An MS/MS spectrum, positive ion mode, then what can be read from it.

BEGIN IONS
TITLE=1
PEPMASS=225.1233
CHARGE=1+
225.1235 100 C11H17N2O3+ precursor
164.0946 28 C9H12N2O+•
135.0918 10 C8H11N2+ loss of C3H6O3
207.1130 8 C11H15N2O2+ loss of H2O
195.1130 8 C10H15N2O2+ loss of CH2O
127.0393 8 C6H7O3+ loss of C5H10N2
161.1075 7 C10H13N2+ loss of CH2O2 + H2O
165.1025 6 C9H13N2O+ loss of C2H4O2
109.0289 5 C6H5O2+
148.0996 4 C9H12N2+•
177.1023 4 C10H13N2O+ loss of CH4O2
98.9846 3
122.0841 3 C7H10N2+•
123.0919 2 C7H11N2+
189.1023 2 C11H13N2O+ loss of 2 H2O
69.0342 2 C4H5O+
81.0341 1 C5H5O+
121.0763 1 C7H9N2+
137.1075 1 C8H13N2+ loss of C3H4O3
99.0446 1
148.0756 1
END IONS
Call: Ion C11H17N2O3+, likely [M+H]+ of C11H16N2O3; structure open. Confidence 0.78.
Candidates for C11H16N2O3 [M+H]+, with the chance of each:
- 5-(2,4-dimethylpyrimidin-5-yl)-2-(hydroxymethyl)oxolan-3-ol, Cc1ncc(C2CC(O)C(CO)O2)c(C)n1 14%
- OCC(O)C(O)c1cnc2c(n1)CCCC2 (in silico) 3%
- not listed 83%
